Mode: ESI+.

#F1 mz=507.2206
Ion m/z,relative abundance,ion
507.220,100,precursor
489.207,6,
482.079,6,
463.230,31,C23H36NaO8+ loss of CO2
421.218,6,C21H34NaO7+ loss of C3H2O3
331.080,47,C15H16NaO7+ loss of C9H20O3
280.838,5,
271.042,8,C9H12NaO8+
227.052,5,C8H12NaO6+
Ion C24H36NaO10+, likely [M+Na]+ of C24H36O10; structure open. Class: Prenol lipids. (p = 0.91). tR 358 s.

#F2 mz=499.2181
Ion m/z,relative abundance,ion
402.222,5,
335.122,11,
335.084,8,
233.153,26,C15H21O2+
215.142,7,C15H19O+
205.159,59,C14H21O+
187.149,18,C14H19+
177.163,5,C13H21+
177.091,9,C11H13O2+
159.117,35,C12H15+
157.101,8,C12H13+
145.101,7,C11H13+
127.039,6,C6H7O3+
121.101,100,C9H13+
119.086,12,C9H11+
105.070,5,C8H9+
95.086,5,C7H11+
81.070,8,C6H9+
Composition C24H35O11+; not identified further. (p = 0.93). tR 338 s.

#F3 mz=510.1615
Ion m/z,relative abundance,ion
245.080,3,
231.049,5,
167.034,3,
159.029,5,C6H7O5+
145.049,12,C6H9O4+
127.039,22,C6H7O3+
109.029,7,C6H5O2+
105.019,9,C3H5O4+
99.044,3,
97.029,10,C5H5O2+
91.055,100,C7H7+
85.029,14,C4H5O2+
69.034,2,
Ion C23H28NO12+, likely [M+NH4]+ of C23H24O12; structure open. (p = 1.00). tR 365 s.

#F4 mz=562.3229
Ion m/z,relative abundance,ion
249.061,11,C9H13O8+
231.050,9,C9H11O7+
203.179,100,C15H23+
163.060,22,C6H11O5+
161.132,11,C12H17+
147.117,37,C11H15+
145.049,10,C6H9O4+
133.102,11,C10H13+
127.039,10,C6H7O3+
121.101,11,C9H13+
119.086,9,C9H11+
109.102,13,C8H13+
107.086,15,C8H11+
95.086,19,C7H11+
93.070,12,C7H9+
85.029,8,C4H5O2+
81.070,8,C6H9+
59.050,25,C3H7O+
Ion C27H48NO11+, likely [M+NH4]+ of C27H44O11; structure open. (p = 0.97). tR 361 s.

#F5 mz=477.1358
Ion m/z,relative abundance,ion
477.137,100,precursor
459.284,2,
433.146,55,C20H26NaO9+ loss of CO2
391.136,10,C18H24NaO8+ loss of C3H2O3
355.100,42,C14H20NaO9+ loss of C7H6O2
316.226,3,
311.110,27,C13H20NaO7+ loss of C8H6O4
301.070,24,C16H13O6+ loss of C5H13NaO5
271.042,8,C9H12NaO8+
269.099,5,C11H18NaO6+
229.083,8,C12H14NaO3+
227.052,3,C8H12NaO6+
Ion C21H26NaO11+, likely [M+Na]+ of C21H26O11; structure open. (p = 0.97). tR 341 s.
Ranked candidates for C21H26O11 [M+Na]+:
- CC(=CCOC(=O)c1ccccc1)COC1OC(COC(=O)CC(=O)O)C(O)C(O)C1O (in silico), p=0.15
- not listed, p=0.85

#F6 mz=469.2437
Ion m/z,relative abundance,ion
233.189,35,C16H25O+
231.049,23,C9H11O7+
221.190,70,C15H25O+
203.179,70,C15H23+
159.029,40,C6H7O5+
147.117,19,C11H15+
145.049,40,C6H9O4+
135.117,31,C10H15+
127.039,100,C6H7O3+
123.117,75,C9H15+
109.101,21,C8H13+
109.029,44,C6H5O2+
105.018,29,C3H5O4+
97.029,23,C5H5O2+
95.086,19,C7H11+
85.065,17,C5H9O+
85.029,74,C4H5O2+
69.034,19,C4H5O+
Composition C24H37O9+; not identified further. (p = 0.99). tR 362 s.

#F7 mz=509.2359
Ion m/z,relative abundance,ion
509.235,54,precursor
465.246,6,C23H38NaO8+ loss of CO2
365.420,2,
289.053,100,C9H14NaO9+
287.038,12,C9H12NaO9+
245.062,8,
243.043,8,
211.071,6,
136.039,6,
Ion C24H38NaO10+, likely [M+Na]+ of C24H38O10; structure open. (p = 0.97). tR 397 s.

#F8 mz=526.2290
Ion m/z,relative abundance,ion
303.107,8,C13H19O8+
285.097,16,C13H17O7+
267.086,5,C13H15O6+
189.091,3,
159.065,100,C7H11O4+
145.050,9,C6H9O4+
141.055,59,C7H9O3+
127.039,18,C6H7O3+
123.044,22,C7H7O2+
109.029,7,C6H5O2+
105.034,4,C7H5O+
99.044,3,
99.008,4,
97.029,17,C5H5O2+
95.050,2,
Ion C25H36NO11+, likely [M+NH4]+ of C25H32O11; structure open. (p = 0.95). tR 399 s.

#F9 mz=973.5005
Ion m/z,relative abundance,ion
451.234,3,
249.060,3,
239.200,3,
231.049,5,C9H11O7+
221.190,12,C15H25O+
213.039,2,
205.196,3,
203.179,100,C15H23+
161.132,3,
149.132,5,C11H17+
147.117,15,C11H15+
145.050,3,
127.039,9,C6H7O3+
109.101,3,
109.029,3,
105.019,6,C3H5O4+
95.086,4,
85.029,5,C4H5O2+
Composition C48H77O20+; not identified further. (p = 0.94). tR 334 s.

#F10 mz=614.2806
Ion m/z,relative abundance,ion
461.181,20,
249.148,20,C15H21O3+
231.138,75,C15H19O2+
231.050,43,C9H11O7+
213.127,13,C15H17O+
213.039,16,C9H9O6+
203.143,67,C14H19O+
185.133,18,C14H17+
157.101,30,C12H13+
145.049,17,C6H9O4+
127.039,100,C6H7O3+
119.086,19,C9H11+
109.029,58,C6H5O2+
105.019,47,C3H5O4+
99.044,13,C5H7O2+
97.029,25,C5H5O2+
85.029,36,C4H5O2+
69.034,14,C4H5O+
Ion C29H44NO13+, likely [M+NH4]+ of C29H40O13; structure open. (p = 0.98). tR 380 s.

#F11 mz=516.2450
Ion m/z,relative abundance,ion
384.201,6,C19H30NO7+ loss of C5H8O4
233.154,49,C15H21O2+
231.050,4,
215.143,7,C15H19O+
205.159,100,C14H21O+
187.148,19,C14H19+
177.164,5,C13H21+
177.091,9,C11H13O2+
175.112,6,C12H15O+
159.117,36,C12H15+
127.039,4,C6H7O3+
121.101,74,C9H13+
119.086,11,C9H11+
107.086,5,C8H11+
105.070,6,C8H9+
105.018,5,C3H5O4+
95.086,4,
81.071,5,C6H9+
Ion C24H38NO11+, likely [M+NH4]+ of C24H34O11; structure open. Class: Prenol lipids. (p = 0.99). tR 338 s.

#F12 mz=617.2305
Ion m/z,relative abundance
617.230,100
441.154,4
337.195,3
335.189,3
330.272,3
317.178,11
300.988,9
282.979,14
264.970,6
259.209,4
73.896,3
Unknown. tR 391 s.

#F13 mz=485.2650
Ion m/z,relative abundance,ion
485.264,9,precursor
467.254,100,C27H35N2O5+ loss of H2O
449.240,3,
421.248,11,C26H33N2O3+ loss of CH2O2 + H2O
399.282,6,
399.192,10,C22H27N2O5+ loss of C5H10O
313.274,5,
292.189,6,
274.180,77,C17H24NO2+
249.123,26,C13H17N2O3+
237.185,6,C15H25O2+
237.124,3,
206.118,6,C12H16NO2+
203.118,4,
187.148,5,C14H19+
178.086,36,C10H12NO2+
159.117,3,
119.086,3,
Ion C27H37N2O6+, likely [M+H]+ of C27H36N2O6; structure open. (p = 0.97). tR 351 s.
Ranked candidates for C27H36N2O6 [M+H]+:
- CC1CCC=C2CC3OC(=O)C(CN(C)CC(=O)NC(Cc4ccccc4)C(=O)O)C3C(O)C21C (in silico), p=0.07
- CC(NCC1C(=O)OC2CC3=CCCC(C)C3(C)C(O)C21)C(=O)NC(Cc1ccccc1)C(=O)O (in silico), p=0.05
- not listed, p=0.88

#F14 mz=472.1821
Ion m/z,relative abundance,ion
249.060,7,C9H13O8+
231.050,31,C9H11O7+
213.039,6,C9H9O6+
189.091,8,C12H13O2+
159.029,25,C6H7O5+
147.029,5,C5H7O5+
145.049,69,C6H9O4+
127.039,100,C6H7O3+
123.044,5,C7H7O2+
109.029,23,C6H5O2+
105.033,9,C7H5O+
105.018,58,C3H5O4+
99.044,10,C5H7O2+
97.029,34,C5H5O2+
87.008,9,C3H3O3+
85.029,57,C4H5O2+
81.034,5,C5H5O+
69.034,7,C4H5O+
Ion C21H30NO11+, likely [M+NH4]+ of C21H26O11; structure open. (p = 0.99). tR 340 s.

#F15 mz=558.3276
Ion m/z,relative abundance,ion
303.107,5,C13H19O8+
285.097,5,C13H17O7+
221.190,2,
203.179,100,C15H23+
159.065,66,C7H11O4+
147.117,16,C11H15+
141.055,34,C7H9O3+
133.101,2,
127.039,4,C6H7O3+
123.044,8,C7H7O2+
109.101,3,
107.086,3,
95.086,4,
Ion C28H48NO10+, likely [M+NH4]+ of C28H44O10; structure open. (p = 0.95). tR 395 s.

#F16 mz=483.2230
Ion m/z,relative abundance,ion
483.221,6,precursor
447.200,5,C24H31O8+ loss of 2 H2O
397.220,3,
343.188,4,
335.166,3,
335.127,4,
325.180,10,C21H25O3+ loss of C3H10O7
307.170,4,
235.169,100,C15H23O2+
217.159,34,C15H21O+
199.148,5,C15H19+
189.164,47,C14H21+
153.091,8,C9H13O2+
139.076,3,
127.039,6,C6H7O3+
109.029,3,
105.019,4,C3H5O4+
97.029,3,
Composition C24H35O10+; not identified further. (p = 0.99). tR 373 s.

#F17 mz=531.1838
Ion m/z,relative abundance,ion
531.183,100,precursor
409.146,55,C18H26NaO9+ loss of C7H6O2
391.136,94,C18H24NaO8+ loss of C7H8O3
335.222,4,
335.187,9,C19H27O5+ loss of C6H5NaO6
335.152,6,
287.852,4,
269.100,53,C11H18NaO6+
201.905,3,
167.031,3,
82.903,4,
63.064,3,
Composition C25H32NaO11+; not identified further. (p = 0.98). tR 400 s.

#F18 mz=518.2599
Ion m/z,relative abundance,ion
483.220,14,
253.180,92,C15H25O3+
235.169,58,C15H23O2+
231.050,42,C9H11O7+
217.159,19,C15H21O+
213.040,10,C9H9O6+
189.164,21,C14H21+
163.148,13,C12H19+
159.029,17,C6H7O5+
145.050,54,C6H9O4+
127.039,100,C6H7O3+
109.029,25,C6H5O2+
105.019,78,C3H5O4+
99.044,11,C5H7O2+
97.029,23,C5H5O2+
87.008,11,C3H3O3+
85.029,76,C4H5O2+
69.034,12,C4H5O+
Ion C24H40NO11+, likely [M+NH4]+ of C24H36O11; structure open. (p = 0.99). tR 388 s.

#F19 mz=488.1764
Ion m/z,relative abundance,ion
249.060,6,C9H13O8+
231.050,28,C9H11O7+
213.039,5,C9H9O6+
211.096,4,
189.039,4,
159.029,17,C6H7O5+
147.029,4,C5H7O5+
145.049,70,C6H9O4+
139.039,10,C7H7O3+
127.039,100,C6H7O3+
109.029,19,C6H5O2+
105.019,68,C3H5O4+
99.044,10,C5H7O2+
97.029,39,C5H5O2+
87.008,9,C3H3O3+
85.029,54,C4H5O2+
81.034,5,C5H5O+
69.034,7,C4H5O+
Ion C21H30NO12+, likely [M+NH4]+ of C21H26O12; structure open. (p = 0.97). tR 353 s.

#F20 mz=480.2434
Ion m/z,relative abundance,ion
409.184,10,C21H29O8+ loss of H9NO3
305.175,10,C18H25O4+ loss of C3H13NO7
231.050,15,C9H11O7+
215.164,13,C12H23O3+
213.039,7,C9H9O6+
197.153,48,C12H21O2+
179.143,100,C12H19O+
161.132,53,C12H17+
159.029,11,C6H7O5+
145.049,26,C6H9O4+
137.132,8,C10H17+
127.039,50,C6H7O3+
109.029,16,C6H5O2+
105.019,35,C3H5O4+
97.029,13,C5H5O2+
95.086,11,C7H11+
85.029,43,C4H5O2+
81.070,7,C6H9+
Ion C21H38NO11+, likely [M+NH4]+ of C21H34O11; structure open. (p = 0.99). tR 340 s.

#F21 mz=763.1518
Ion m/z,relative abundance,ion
746.297,7,
713.711,7,
702.503,6,
587.117,100,C31H23O12+ loss of C6H8O6
437.050,92,C22H13O10+
385.166,6,
342.019,5,
335.163,9,C22H23O3+
335.101,18,
177.055,33,C10H9O3+
153.018,5,C7H5O4+
147.175,7,
82.921,7,
70.012,5,
Ion C37H31O18+, likely [M+H]+ of C37H30O18; structure open. Class: Flavonoids. (p = 0.94). tR 337 s.

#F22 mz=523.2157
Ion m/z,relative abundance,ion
523.215,100,precursor
505.204,67,C24H34NaO10+ loss of H2O
479.224,12,C23H36NaO9+ loss of CO2
461.213,4,C23H34NaO8+ loss of CH2O3
328.183,1,
279.319,1,
275.161,67,C15H24NaO3+
271.042,49,C9H12NaO8+
227.052,10,C8H12NaO6+
184.074,2,
167.032,2,
146.995,2,
104.107,3,
103.106,1,
86.097,1,
Ion C24H36NaO11+, likely [M+Na]+ of C24H36O11; structure open. Class: Prenol lipids. (p = 0.96). tR 372 s.

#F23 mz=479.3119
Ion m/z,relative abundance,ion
479.312,31,precursor
461.301,100,C26H41N2O5+ loss of H2O
415.295,6,C25H39N2O3+ loss of CH2O2 + H2O
393.239,8,C21H33N2O5+ loss of C5H10O
327.708,2,
320.222,12,C19H30NO3+ loss of C7H13NO3
303.085,19,
302.211,78,C19H28NO2+ loss of C7H15NO4
302.075,3,
301.070,4,
243.170,15,C12H23N2O3+
234.149,7,C14H20NO2+
231.170,2,
231.137,2,
187.148,11,C14H19+
84.081,3,
81.070,3,
72.081,24,C4H10N+
Ion C26H43N2O6+, likely [M+H]+ of C26H42N2O6; structure open. (p = 0.99). tR 362 s.

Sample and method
Species: Tanacetum parthenium
Instrument: Orbitrap Fusion
Material: leaf
Setting: botanical garden, adult live plants
Title: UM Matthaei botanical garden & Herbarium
Keywords: Plant peptides
